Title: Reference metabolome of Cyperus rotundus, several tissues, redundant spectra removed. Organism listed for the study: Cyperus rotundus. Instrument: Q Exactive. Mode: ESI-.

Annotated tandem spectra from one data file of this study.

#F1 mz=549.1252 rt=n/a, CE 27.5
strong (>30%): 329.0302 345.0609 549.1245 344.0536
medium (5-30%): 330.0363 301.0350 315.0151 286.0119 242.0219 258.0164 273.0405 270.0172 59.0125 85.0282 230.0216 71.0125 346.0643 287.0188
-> C25H25O14-; most likely C25H26O14 as [M-H]-. No structure assigned.
Peak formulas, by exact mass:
  549.1245 C25H25O14- (precursor)
  345.0609 C17H13O8-
  344.0536 C17H12O8-•
  329.0302 C16H9O8-
  301.0350 C15H9O7-
  273.0405 C14H9O6-

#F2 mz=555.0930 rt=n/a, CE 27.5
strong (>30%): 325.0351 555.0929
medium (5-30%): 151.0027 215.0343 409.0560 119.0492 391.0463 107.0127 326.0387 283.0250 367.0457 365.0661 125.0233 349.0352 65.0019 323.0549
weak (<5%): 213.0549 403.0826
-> C30H19O11-; most likely C30H20O11 as [M-H]-. No structure assigned.
Peak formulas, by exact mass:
  555.0929 C30H19O11- (precursor)
  409.0560 C21H13O9-
  403.0826 C23H15O7-
  391.0463 C21H11O8-
  367.0457 C19H11O8-
  365.0661 C20H13O7-
  325.0351 C17H9O7-
  215.0343 C12H7O4-
  213.0549 C13H9O3-

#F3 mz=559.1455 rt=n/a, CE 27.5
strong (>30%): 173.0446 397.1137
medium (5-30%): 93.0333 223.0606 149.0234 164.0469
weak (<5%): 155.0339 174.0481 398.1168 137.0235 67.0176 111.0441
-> Putatively 5-O-caffeoyl-4-O-sinapoylquinic acid (C27H28O13, [M-H]-): COc1cc(C=CC(=O)OC2C(O)CC(O)(C(=O)O)CC2OC(=O)C=Cc2ccc(O)c(O)c2)cc(OC)c1O.
Peak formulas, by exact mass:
  397.1137 C18H21O10-
  223.0606 C11H11O5- (piece *OC(=O)C=Cc1cc(OC)c(O)c(OC)c1)
  173.0446 C7H9O5-
  137.0235 C7H5O3-

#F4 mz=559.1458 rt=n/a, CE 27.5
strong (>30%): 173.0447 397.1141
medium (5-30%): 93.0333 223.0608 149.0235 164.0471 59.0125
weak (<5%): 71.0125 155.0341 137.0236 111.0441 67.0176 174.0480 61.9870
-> Level 2: 5-O-caffeoyl-4-O-sinapoylquinic acid | C27H28O13 | [M-H]- | COc1cc(C=CC(=O)OC2C(O)CC(O)(C(=O)O)CC2OC(=O)C=Cc2ccc(O)c(O)c2)cc(OC)c1O.
Peak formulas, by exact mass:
  397.1141 C18H21O10-
  223.0608 C11H11O5- (piece *OC(=O)C=Cc1cc(OC)c(O)c(OC)c1)
  173.0447 C7H9O5-
  164.0471 C9H8O3-•
  155.0341 C7H7O4-
  137.0236 C7H5O3-

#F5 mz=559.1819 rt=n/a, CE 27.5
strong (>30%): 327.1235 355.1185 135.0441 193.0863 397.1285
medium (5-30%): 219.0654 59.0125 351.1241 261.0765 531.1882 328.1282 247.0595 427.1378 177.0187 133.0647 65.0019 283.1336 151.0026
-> C28H31O12-; most likely C28H32O12 as [M-H]-. No structure assigned.
Candidates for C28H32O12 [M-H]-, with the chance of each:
  CC(=O)OCC1OC(Oc2cc(O)c3c(c2CC=C(C)C)OC(c2ccc(O)cc2)C(O)C3=O)C(O)C(O)C1O: 32%
  none of these: 68%
Peak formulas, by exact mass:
  531.1882 C27H31O11- (loss of CO)
  397.1285 C22H21O7-
  355.1185 C20H19O6-
  351.1241 C21H19O5-
  327.1235 C19H19O5-
  283.1336 C18H19O3-
  261.0765 C14H13O5-
  193.0863 C11H13O3-
  177.0187 C9H5O4-

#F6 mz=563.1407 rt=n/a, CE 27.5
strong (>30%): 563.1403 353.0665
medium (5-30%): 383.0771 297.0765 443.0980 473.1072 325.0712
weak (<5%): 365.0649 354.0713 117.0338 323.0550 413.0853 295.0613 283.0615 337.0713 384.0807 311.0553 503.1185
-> O=c1cc(-c2ccc(O)cc2)oc2c(C3OC(CO)C(O)C(O)C3O)c(O)c(C3OC(CO)C(O)C3O)c(O)c12 or a close isomer (C26H28O14, [M-H]-).
Candidates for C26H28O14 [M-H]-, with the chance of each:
  Schaftoside, O=c1cc(-c2ccc(O)cc2)oc2c(C3OCC(O)C(O)C3O)c(O)c(C3OC(CO)C(O)C(O)C3O)c(O)c12: 14%
  Isoschaftoside, O=c1cc(-c2ccc(O)cc2)oc2c(C3OC(CO)C(O)C(O)C3O)c(O)c(C3OCC(O)C(O)C3O)c(O)c12: 11%
  Apigenin 6-C-glucoside 8-C-arabinoside, O=c1cc(-c2ccc(O)cc2)oc2c(C3OC(CO)C(O)C3O)c(O)c(C3OC(CO)C(O)C(O)C3O)c(O)c12: 5%
  O=c1cc(-c2ccc(O)cc2)oc2c(C3OC(CO)C(O)C(O)C3O)c(O)c(C3OC(CO)C(O)C3O)c(O)c12: 3%
  none of these: 67%
Peak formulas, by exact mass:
  563.1403 C26H27O14- (precursor)
  503.1185 C24H23O12- (loss of C2H4O2)
  443.0980 C22H19O10-
  383.0771 C20H15O8-
  353.0665 C19H13O7-
  337.0713 C19H13O6-
  325.0712 C18H13O6-
  311.0553 C17H11O6-
  297.0765 C17H13O5-
  295.0613 C17H11O5-
  283.0615 C16H11O5-
  117.0338 C8H5O-

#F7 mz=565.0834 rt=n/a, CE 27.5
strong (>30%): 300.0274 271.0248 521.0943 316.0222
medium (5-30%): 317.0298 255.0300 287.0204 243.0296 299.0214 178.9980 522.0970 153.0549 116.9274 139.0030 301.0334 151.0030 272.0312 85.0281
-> C24H21O16-; most likely C24H22O16 as [M-H]-. No structure assigned. Class: Flavonoids.
Candidates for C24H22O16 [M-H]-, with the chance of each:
  O=C(O)CC(=O)OCC1OC(Oc2c(-c3ccc(O)c(O)c3)oc3c(O)c(O)cc(O)c3c2=O)C(O)C(O)C1O (in silico): 5%
  O=C(O)CC(=O)OCC1OC(Oc2c(-c3ccc(O)c(O)c3)oc3cc(O)c(O)c(O)c3c2=O)C(O)C(O)C1O (in silico): 5%
  none of these: 90%
Peak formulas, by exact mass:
  521.0943 C23H21O14- (loss of CO2)
  317.0298 C15H9O8-
  316.0222 C15H8O8-•
  300.0274 C15H8O7-•
  243.0296 C13H7O5-
  153.0549 C8H9O3-

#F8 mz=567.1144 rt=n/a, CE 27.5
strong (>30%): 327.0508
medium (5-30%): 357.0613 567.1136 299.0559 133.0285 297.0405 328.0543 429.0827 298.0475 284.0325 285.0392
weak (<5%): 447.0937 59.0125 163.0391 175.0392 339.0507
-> C28H23O13-; most likely C28H24O13 as [M-H]-. No structure assigned.
Candidates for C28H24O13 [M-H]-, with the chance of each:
  O=C(OCC1OC(c2c(O)cc3oc(-c4ccc(O)c(O)c4)cc(=O)c3c2O)C(O)C(O)C1O)c1ccc(O)cc1: 18%
  O=C(OCC1OC(c2c(O)cc(O)c3c(=O)cc(-c4ccc(O)c(O)c4)oc23)C(O)C(O)C1O)c1ccc(O)cc1 (in silico): 8%
  2''-O-p-Hydroxybenzoylorientin, O=C(OC1C(c2c(O)cc(O)c3c(=O)cc(-c4ccc(O)c(O)c4)oc23)OC(CO)C(O)C1O)c1ccc(O)cc1: 4%
  none of these: 70%
Peak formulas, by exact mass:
  567.1136 C28H23O13- (precursor)
  447.0937 C21H19O11-
  429.0827 C21H17O10-
  357.0613 C18H13O8-
  327.0508 C17H11O7-
  299.0559 C16H11O6-
  297.0405 C16H9O6-

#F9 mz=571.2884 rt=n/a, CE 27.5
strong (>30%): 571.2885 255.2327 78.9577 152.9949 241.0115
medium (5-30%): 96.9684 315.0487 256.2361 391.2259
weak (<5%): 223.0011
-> [M-H]- of LPI 16:0, C25H49O12P (rule-based lipid annotation).
Peak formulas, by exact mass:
  571.2885 C25H48O12P- (precursor)
  391.2259 C19H36O6P-
  315.0487 C9H16O10P-
  255.2327 C16H31O2-
  241.0115 C6H10O8P-

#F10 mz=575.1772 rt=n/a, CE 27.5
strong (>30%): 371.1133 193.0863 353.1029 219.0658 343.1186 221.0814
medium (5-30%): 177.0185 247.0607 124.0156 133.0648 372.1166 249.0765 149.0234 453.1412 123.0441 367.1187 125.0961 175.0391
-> C28H31O13-; most likely C28H32O13 as [M-H]-. No structure assigned.
Peak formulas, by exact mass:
  453.1412 C21H25O11-
  371.1133 C20H19O7-
  367.1187 C21H19O6-
  353.1029 C20H17O6-
  343.1186 C19H19O6-
  249.0765 C13H13O5-
  247.0607 C13H11O5-
  221.0814 C12H13O4-
  219.0658 C12H11O4-
  193.0863 C11H13O3-
  177.0185 C9H5O4-

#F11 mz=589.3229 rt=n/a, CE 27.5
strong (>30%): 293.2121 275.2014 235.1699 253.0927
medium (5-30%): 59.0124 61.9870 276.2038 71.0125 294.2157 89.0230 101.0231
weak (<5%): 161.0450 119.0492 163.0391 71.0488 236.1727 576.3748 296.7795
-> Ion formula C29H49O12-; adduct and structure open.
Peak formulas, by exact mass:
  293.2121 C18H29O3-
  275.2014 C18H27O2-
  253.0927 C9H17O8-
  235.1699 C15H23O2-
  161.0450 C6H9O5-

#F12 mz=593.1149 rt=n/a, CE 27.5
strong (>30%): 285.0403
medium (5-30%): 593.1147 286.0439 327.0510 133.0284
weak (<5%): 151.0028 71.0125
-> C26H25O16-; most likely C26H26O16 as [M-H]-. No structure assigned.
Peak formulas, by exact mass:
  593.1147 C26H25O16- (precursor)
  327.0510 C17H11O7-
  285.0403 C15H9O6-

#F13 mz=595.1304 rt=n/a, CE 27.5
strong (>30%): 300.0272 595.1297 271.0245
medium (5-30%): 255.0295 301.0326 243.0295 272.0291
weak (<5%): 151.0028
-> C26H27O16-; most likely C26H28O16 as [M-H]-. No structure assigned. Class: Flavonoids.
Candidates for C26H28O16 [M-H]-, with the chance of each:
  Quercetin 3-sambubioside, O=c1c(OC2OC(CO)C(O)C(O)C2OC2OCC(O)C(O)C2O)c(-c2ccc(O)c(O)c2)oc2cc(O)cc(O)c12: 20%
  O=c1c(OC2OC(CO)C(O)C(O)C2OC2OC(CO)C(O)C2O)c(-c2ccc(O)c(O)c2)oc2cc(O)cc(O)c12: 10%
  O=c1c(OC2OC(CO)C(O)C2OC2OC(CO)C(O)C(O)C2O)c(-c2ccc(O)c(O)c2)oc2cc(O)cc(O)c12: 4%
  none of these: 66%
Peak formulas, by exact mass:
  595.1297 C26H27O16- (precursor)
  300.0272 C15H8O7-•
  243.0295 C13H7O5-

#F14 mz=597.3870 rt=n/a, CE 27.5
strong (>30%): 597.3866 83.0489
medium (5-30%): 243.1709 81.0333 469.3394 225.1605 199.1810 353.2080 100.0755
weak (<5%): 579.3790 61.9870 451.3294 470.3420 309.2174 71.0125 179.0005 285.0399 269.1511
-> C30H53N4O8-; most likely C30H54N4O8 as [M-H]-. No structure assigned.
Candidates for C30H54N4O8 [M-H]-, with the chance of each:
  O=C(O)CCCCC(=O)NCCCCCCNC(=O)CCCCC(=O)NCCCCCCNC(=O)CCCCC(=O)O (in silico): 16%
  O=C(O)CCCCCNC(=O)CCCCCNC(=O)CCCCCNC(=O)CCCCCNC(=O)CCCCC(=O)O: 7%
  none of these: 77%
Peak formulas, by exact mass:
  597.3866 C30H53N4O8- (precursor)
  469.3394 C24H45N4O5-
  451.3294 C24H43N4O4-
  353.2080 C18H29N2O5-
  243.1709 C12H23N2O3-
  225.1605 C12H21N2O2-
  199.1810 C11H23N2O-
  81.0333 C3H3N3-•

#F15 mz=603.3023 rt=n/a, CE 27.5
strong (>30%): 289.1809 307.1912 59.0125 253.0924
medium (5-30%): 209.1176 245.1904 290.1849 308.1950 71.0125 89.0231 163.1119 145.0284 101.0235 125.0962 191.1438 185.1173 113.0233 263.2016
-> Ion formula C29H47O13-; adduct and structure open.
Peak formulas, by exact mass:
  307.1912 C18H27O4-
  289.1809 C18H25O3-
  263.2016 C17H27O2-
  253.0924 C9H17O8-
  245.1904 C17H25O-
  209.1176 C12H17O3-
  191.1438 C13H19O-
  101.0235 C4H5O3-

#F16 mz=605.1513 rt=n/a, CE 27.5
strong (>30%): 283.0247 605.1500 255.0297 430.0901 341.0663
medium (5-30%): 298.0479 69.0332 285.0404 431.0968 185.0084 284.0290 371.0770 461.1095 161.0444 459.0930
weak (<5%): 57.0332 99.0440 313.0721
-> C28H29O15-; most likely C28H30O15 as [M-H]-. No structure assigned. Class: Flavonoids.
Candidates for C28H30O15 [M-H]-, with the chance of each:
  CC(=O)OCC1OC(Oc2c(-c3ccc(O)cc3)oc3cc(OC4OC(C)C(O)C(O)C4O)cc(O)c3c2=O)C(O)C1O: 6%
  CC(=O)OC1C(CO)OC(Oc2c(-c3ccc(O)cc3)oc3cc(OC4OC(C)C(O)C(O)C4O)cc(O)c3c2=O)C1O: 5%
  CC(=O)OCC1(O)COC(Oc2c(-c3ccc(O)cc3)oc3cc(OC4OC(C)C(O)C(O)C4O)cc(O)c3c2=O)C1O: 4%
  none of these: 85%
Peak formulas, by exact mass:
  605.1500 C28H29O15- (precursor)
  461.1095 C22H21O11-
  459.0930 C22H19O11-
  430.0901 C21H18O10-•
  371.0770 C19H15O8-
  341.0663 C18H13O7-
  313.0721 C17H13O6-
  298.0479 C16H10O6-•
  285.0404 C15H9O6-
  185.0084 C7H5O6-

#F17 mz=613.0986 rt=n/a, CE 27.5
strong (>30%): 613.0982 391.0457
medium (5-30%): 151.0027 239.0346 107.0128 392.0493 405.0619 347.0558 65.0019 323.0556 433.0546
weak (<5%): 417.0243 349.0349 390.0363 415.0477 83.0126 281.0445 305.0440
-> Ion formula C32H21O13-; adduct and structure open.
Peak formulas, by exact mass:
  613.0982 C32H21O13- (precursor)
  405.0619 C22H13O8-
  391.0457 C21H11O8-
  347.0558 C20H11O6-
  323.0556 C18H11O6-

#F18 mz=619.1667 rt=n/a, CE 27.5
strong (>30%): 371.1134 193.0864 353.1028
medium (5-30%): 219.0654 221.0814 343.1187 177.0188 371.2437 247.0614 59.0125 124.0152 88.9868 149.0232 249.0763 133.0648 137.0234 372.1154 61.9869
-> Ion formula C29H31O15-; adduct and structure open.
Peak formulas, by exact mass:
  371.1134 C20H19O7-
  353.1028 C20H17O6-
  343.1187 C19H19O6-
  249.0763 C13H13O5-
  247.0614 C13H11O5-
  221.0814 C12H13O4-
  219.0654 C12H11O4-
  193.0864 C11H13O3-
  177.0188 C9H5O4-

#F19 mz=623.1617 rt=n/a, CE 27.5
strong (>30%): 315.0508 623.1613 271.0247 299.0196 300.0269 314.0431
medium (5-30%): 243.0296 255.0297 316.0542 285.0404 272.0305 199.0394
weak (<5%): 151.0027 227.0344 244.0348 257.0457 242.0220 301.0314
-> [M-H]-, C28H32O16, COc1cc(-c2oc3cc(O)cc(O)c3c(=O)c2OC2OC(COC3OC(C)C(O)C(O)C3O)C(O)C(O)C2O)ccc1O, isorhamnetin-3-O-rutinoside [level 2] The isomer COc1cc(-c2oc3cc(O)cc(O)c3c(=O)c2OCC2OC(OC3OC(C)C(O)C(O)C3O)C(O)C(O)C2O)ccc1O fits about as well.
Peak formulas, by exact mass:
  623.1613 C28H31O16- (precursor)
  315.0508 C16H11O7-
  314.0431 C16H10O7-•
  300.0269 C15H8O7-•
  285.0404 C15H9O6-
  257.0457 C14H9O5-
  243.0296 C13H7O5-
  227.0344 C13H7O4-
  199.0394 C12H7O3-

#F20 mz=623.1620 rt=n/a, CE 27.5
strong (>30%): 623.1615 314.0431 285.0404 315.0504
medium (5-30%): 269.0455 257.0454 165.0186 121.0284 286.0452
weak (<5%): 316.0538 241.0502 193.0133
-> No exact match. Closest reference: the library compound, CC1OC(OCC2OC(Oc3c(-c4cccc(O)c4O)oc4cc(O)cc(O)c4c3=O)C(O)C(O)C2O)C(O)C(O)C1O ([M-H]- 609.1461), shifted by +14.0157 (+CH2). Formula C28H32O16, [M-H]-. Reads as one more CH2 (methylated form or homolog).
Peak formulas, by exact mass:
  623.1615 C28H31O16- (precursor)
  315.0504 C16H11O7-
  314.0431 C16H10O7-•
  285.0404 C15H9O6-
  269.0455 C15H9O5-
  257.0454 C14H9O5-
  241.0502 C14H9O4-
  165.0186 C8H5O4-

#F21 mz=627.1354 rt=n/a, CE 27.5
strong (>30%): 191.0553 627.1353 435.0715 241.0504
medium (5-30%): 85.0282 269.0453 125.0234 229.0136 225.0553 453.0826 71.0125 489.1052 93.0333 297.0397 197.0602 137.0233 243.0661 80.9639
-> Ion formula C30H27O15-; adduct and structure open.
Peak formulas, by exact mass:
  627.1353 C30H27O15- (precursor)
  489.1052 C23H21O12-
  453.0826 C23H17O10-
  435.0715 C23H15O9-
  297.0397 C16H9O6-
  269.0453 C15H9O5-
  243.0661 C14H11O4-
  241.0504 C14H9O4-
  225.0553 C14H9O3-
  197.0602 C13H9O2-
  191.0553 C7H11O6-

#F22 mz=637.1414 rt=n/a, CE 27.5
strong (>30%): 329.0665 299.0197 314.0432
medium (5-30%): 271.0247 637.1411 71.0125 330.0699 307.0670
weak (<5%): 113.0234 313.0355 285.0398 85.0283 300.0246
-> C28H29O17-; most likely C28H30O17 as [M-H]-. No structure assigned.
Peak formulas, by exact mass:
  637.1411 C28H29O17- (precursor)
  329.0665 C17H13O7-
  314.0432 C16H10O7-•
  307.0670 C11H15O10-

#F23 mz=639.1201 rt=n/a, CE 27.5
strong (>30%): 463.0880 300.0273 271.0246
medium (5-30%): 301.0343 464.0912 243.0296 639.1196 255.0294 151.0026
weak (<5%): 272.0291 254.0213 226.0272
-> C27H27O18-; most likely C27H28O18 as [M-H]-. No structure assigned. Class: Flavonoids.
Peak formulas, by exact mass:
  639.1196 C27H27O18- (precursor)
  463.0880 C21H19O12-
  300.0273 C15H8O7-•
  243.0296 C13H7O5-

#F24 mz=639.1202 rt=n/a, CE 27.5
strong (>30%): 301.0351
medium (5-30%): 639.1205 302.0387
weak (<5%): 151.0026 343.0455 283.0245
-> C27H27O18-; most likely C27H28O18 as [M-H]-. No structure assigned. Class: Flavonoids.
Peak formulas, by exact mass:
  639.1205 C27H27O18- (precursor)
  343.0455 C17H11O8-
  301.0351 C15H9O7-

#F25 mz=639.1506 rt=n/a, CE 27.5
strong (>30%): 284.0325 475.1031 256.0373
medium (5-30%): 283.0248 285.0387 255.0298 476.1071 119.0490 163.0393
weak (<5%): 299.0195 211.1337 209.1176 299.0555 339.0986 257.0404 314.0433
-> C35H27O12-; most likely C35H28O12 as [M-H]-. No structure assigned.
Peak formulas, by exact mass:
  475.1031 C26H19O9-
  299.0555 C16H11O6-
  284.0325 C15H8O6-•
  256.0373 C14H8O5-•
  163.0393 C9H7O3-

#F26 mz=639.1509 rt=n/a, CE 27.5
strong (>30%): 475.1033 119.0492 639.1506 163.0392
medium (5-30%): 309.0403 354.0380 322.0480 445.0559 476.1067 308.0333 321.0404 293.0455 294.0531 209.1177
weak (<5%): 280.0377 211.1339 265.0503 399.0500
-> C35H27O12-; most likely C35H28O12 as [M-H]-. No structure assigned.
Peak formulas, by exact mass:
  639.1506 C35H27O12- (precursor)
  475.1033 C26H19O9-
  445.0559 C24H13O9-
  354.0380 C18H10O8-•
  322.0480 C18H10O6-•
  309.0403 C17H9O6-
  293.0455 C17H9O5-
  265.0503 C16H9O4-
  163.0392 C9H7O3-

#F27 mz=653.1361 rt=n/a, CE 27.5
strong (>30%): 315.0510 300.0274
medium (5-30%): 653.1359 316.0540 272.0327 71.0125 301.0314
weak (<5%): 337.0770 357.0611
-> C28H29O18-; most likely C28H30O18 as [M-H]-. No structure assigned.
Candidates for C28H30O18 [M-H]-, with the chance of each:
  COc1cc(-c2cc(=O)c3c(O)cc(OC4OC(C(=O)O)C(O)C(O)C4OC4OC(CO)C(O)C(O)C4O)cc3o2)cc(O)c1O (in silico): 10%
  none of these: 90%
Peak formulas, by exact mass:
  653.1359 C28H29O18- (precursor)
  357.0611 C18H13O8-
  337.0770 C12H17O11-
  315.0510 C16H11O7-
  300.0274 C15H8O7-•

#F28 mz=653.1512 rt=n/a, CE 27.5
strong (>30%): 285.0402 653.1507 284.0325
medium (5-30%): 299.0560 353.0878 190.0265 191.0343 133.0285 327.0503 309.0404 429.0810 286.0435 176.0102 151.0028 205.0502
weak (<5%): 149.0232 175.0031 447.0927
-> C32H29O15-; most likely C32H30O15 as [M-H]-. No structure assigned.
Candidates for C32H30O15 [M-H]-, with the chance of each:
  COc1cc(C=CC(=O)OCC2OC(Oc3cc(O)c4c(=O)cc(-c5ccc(O)c(O)c5)oc4c3)C(O)C(O)C2O)cc(OC)c1O (in silico): 9%
  COc1cc(C=CC(=O)OC2C(Oc3cc(O)c4c(=O)cc(-c5ccc(O)c(O)c5)oc4c3)OC(CO)C(O)C2O)cc(OC)c1O (in silico): 4%
  none of these: 87%
Peak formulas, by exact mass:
  653.1507 C32H29O15- (precursor)
  447.0927 C21H19O11-
  353.0878 C16H17O9-
  327.0503 C17H11O7-
  309.0404 C17H9O6-
  299.0560 C16H11O6-
  285.0402 C15H9O6-
  284.0325 C15H8O6-•
  205.0502 C11H9O4-
  191.0343 C10H7O4-

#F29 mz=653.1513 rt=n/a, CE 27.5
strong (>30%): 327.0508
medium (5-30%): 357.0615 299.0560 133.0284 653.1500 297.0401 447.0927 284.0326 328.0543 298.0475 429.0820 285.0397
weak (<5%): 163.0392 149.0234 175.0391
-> C32H29O15-; most likely C32H30O15 as [M-H]-. No structure assigned. Class: Flavonoids.
Peak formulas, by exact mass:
  653.1500 C32H29O15- (precursor)
  447.0927 C21H19O11-
  429.0820 C21H17O10-
  357.0615 C18H13O8-
  327.0508 C17H11O7-
  299.0560 C16H11O6-
  297.0401 C16H9O6-
  285.0397 C15H9O6-
